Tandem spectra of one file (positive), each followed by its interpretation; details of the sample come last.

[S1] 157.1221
HIGH (> 20 %): [55.0545 [C4H7+] / 69.0699 [C5H9+ loss of C4H8O2] / 79.0541 [C6H7+ loss of C3H10O2] / 81.0698 [C6H9+ loss of C3H8O2] / 83.0490 [C5H7O+ loss of C4H10O] / 83.0854 [C6H11+ loss of C3H6O2] / 93.0698 [C7H9+ loss of C2H8O2] / 95.0854 [C7H11+ loss of C2H6O2] / 97.0647 [C6H9O+ loss of C3H8O] / 97.1011 [C7H13+ loss of C2H4O2] / 121.1010 [C9H13+ loss of 2 H2O] / 139.1115 [C9H15O+ loss of H2O] / 157.1221 [C9H17O2+ (precursor)]]
MID (5–20 %): [67.0542 [C5H7+ loss of C4H10O2]]
Assignment: Ion C9H17O2+, likely [M+H]+ of C9H16O2; structure open. RT 0.1 min.
Structure candidates for C9H16O2 [M+H]+, most likely first: Hept-trans-2-en-1-yl acetate, CCCCC=CCOC(C)=O, p=0.05; hex-2-en-1-yl propanoate, CCCC=CCOC(=O)CC, p=0.05; Delta-nonalactone, CCCCC1CCCC(=O)O1, p=0.04; Allyl hexanoate, C=CCOC(=O)CCCCC, p=0.03; none of these, p=0.83

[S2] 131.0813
HIGH (> 20 %): [85.0759 [C4H9N2+ loss of CH2O2] / 90.0548 [C3H8NO2+ loss of C2H3N] / 114.0549 [C5H8NO2+ loss of NH3] / 131.0810 [C5H11N2O2+ (precursor)]]
MID (5–20 %): [67.0543 / 69.0699 / 72.0807 [C4H10N+ loss of CHNO2] / 86.0598 [C4H8NO+ loss of CH3NO] / 86.0963 / 89.0596 [C4H9O2+ loss of CH2N2] / 95.0854 / 103.0542 / 113.0707 [C5H9N2O+ loss of H2O] / 125.9608]
Assignment: Composition C5H11N2O2+; not identified further. RT 0.1 min.

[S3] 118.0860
HIGH (> 20 %): [55.0181 [C3H3O+ loss of C2H9NO] / 60.0446 / 72.0807 / 86.0963 / 118.0861 [C5H12NO2+ (precursor)]]
MID (5–20 %): [57.0337 [C3H5O+ loss of C2H7NO] / 58.0653 / 59.0732 / 91.0541 / 100.1120]
LOW (≤ 5 %): [55.0545 [C4H7+ loss of CH5NO2] / 95.0489 / 100.0756 / 101.1200]
Assignment: Composition C5H12NO2+; not identified further. RT 0.4 min.

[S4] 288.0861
HIGH (> 20 %): [113.0595 [C6H9O2+] / 288.0865 [C15H14NO5+ (precursor)]]
MID (5–20 %): [214.0859 [C13H12NO2+ loss of C2H2O3] / 228.0650 [C13H10NO3+ loss of C2H4O2] / 229.0726 [C13H11NO3+•] / 244.0967 [C14H14NO3+ loss of CO2]]
LOW (≤ 5 %): [69.0336 [C4H5O+] / 114.0630 / 137.0230 [C7H5O3+] / 212.0705 [C13H10NO2+ loss of C2H4O3] / 213.0779 / 243.0651 [C14H11O4+ loss of CH3NO] / 245.0387 / 271.0592 [C15H11O5+ loss of NH3]]
Assignment: Composition C15H14NO5+; not identified further. RT 0.4 min.

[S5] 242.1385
HIGH (> 20 %): [127.0501 / 135.0439 / 197.0806 [C10H13O4+ loss of C2H7N]]
MID (5–20 %): [81.0697 [C6H9+] / 99.0440 [C5H7O2+] / 102.0913 / 117.0546 [C5H9O3+] / 123.1167 [C9H15+] / 193.1386 / 196.0598 / 199.0179 / 224.0534 / 224.1267 / 242.1354]
Assignment: Ion C12H20NO4+, likely [M+NH4]+ of C12H16O4; structure open. RT 0.5 min.

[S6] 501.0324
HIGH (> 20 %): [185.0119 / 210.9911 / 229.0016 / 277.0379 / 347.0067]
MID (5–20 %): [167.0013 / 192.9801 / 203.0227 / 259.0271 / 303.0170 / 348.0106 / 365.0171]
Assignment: No confident match or formula. RT 0.5 min.

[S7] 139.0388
HIGH (> 20 %): [83.0490 [C5H7O+ loss of C2O2] / 111.0439 [C6H7O2+ loss of CO] / 139.0388 [C7H7O3+ (precursor)]]
MID (5–20 %): [55.0545 [C4H7+ loss of C3O3] / 67.0542 [C5H7+ loss of C2O3]]
LOW (≤ 5 %): [65.0386 [C5H5+ loss of C2H2O3] / 84.0523 / 93.0334 [C6H5O+ loss of CH2O2] / 112.0472 / 121.0282 [C7H5O2+ loss of H2O]]
Assignment: Composition C7H7O3+; not identified further. RT 0.5 min.

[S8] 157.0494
HIGH (> 20 %): [83.0490 [C5H7O+ loss of C2H2O3] / 97.0283 [C5H5O2+ loss of C2H4O2] / 111.0439 [C6H7O2+ loss of CH2O2] / 121.0282 [C7H5O2+ loss of 2 H2O] / 139.0388 [C7H7O3+ loss of H2O] / 157.0493 [C7H9O4+ (precursor)]]
MID (5–20 %): [55.0545 [C4H7+] / 65.0386 [C5H5+ loss of C2H4O4] / 67.0543 [C5H7+ loss of C2H2O4] / 93.0334 [C6H5O+ loss of CH2O2 + H2O] / 112.0472]
LOW (≤ 5 %): [71.0491 [C4H7O+ loss of C3H2O3]]
Assignment: Composition C7H9O4+; not identified further. RT 0.5 min.

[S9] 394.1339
HIGH (> 20 %): [81.0334 [C5H5O+] / 127.0388 [C6H7O3+] / 155.0336 [C7H7O4+] / 198.9975]
MID (5–20 %): [109.0282 [C6H5O2+] / 137.0233 [C7H5O3+] / 141.0544 [C7H9O3+] / 157.0494 [C7H9O4+] / 171.0648 [C8H11O4+] / 173.0441 [C7H9O5+] / 187.0600 [C8H11O5+] / 201.0392 [C8H9O6+] / 309.0596 [C14H13O8+ loss of CH11NO3] / 327.0705 [C14H15O9+ loss of CH9NO2]]
Assignment: Ion C15H24NO11+, likely [M+NH4]+ of C15H20O11; structure open. RT 0.6 min.

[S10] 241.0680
HIGH (> 20 %): [181.0468 [C7H10NaO4+ loss of C2H4O2] / 223.0577 [C9H12NaO5+ loss of H2O] / 241.0686 [C9H14NaO6+ (precursor)]]
MID (5–20 %): [199.1160 / 223.0927]
LOW (≤ 5 %): [81.0699 [C6H9+] / 121.1011 / 163.0370 [C7H8NaO3+ loss of C2H6O3] / 197.0804 / 198.1118 / 209.0418 [C8H10NaO5+ loss of CH4O] / 222.0791 / 224.0590 / 224.0940]
Assignment: Ion C9H14NaO6+, likely [M+Na]+ of C9H14O6; structure open. RT 0.6 min.

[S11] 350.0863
HIGH (> 20 %): [60.0446 [C2H6NO+] / 109.0283 [C6H5O2+] / 137.0232 [C7H5O3+]]
MID (5–20 %): [81.0334 [C5H5O+] / 154.0496 [C7H8NO3+] / 196.0602 [C9H10NO4+] / 310.0364]
Assignment: Tentative composition C16H16NO8+. RT 0.6 min.

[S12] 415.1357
HIGH (> 20 %): [219.0625 [C10H12NaO4+]]
MID (5–20 %): [58.0654 / 220.0658 / 312.1703]
Assignment: Composition C20H24NaO8+; not identified further. RT 0.6 min.

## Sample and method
Source: Alternaria
Mass spectrometer: Q Exactive
This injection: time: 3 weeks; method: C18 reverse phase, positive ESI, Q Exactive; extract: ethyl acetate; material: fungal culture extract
Dataset: Chemical and Genetic Fungal Diversity
Accession: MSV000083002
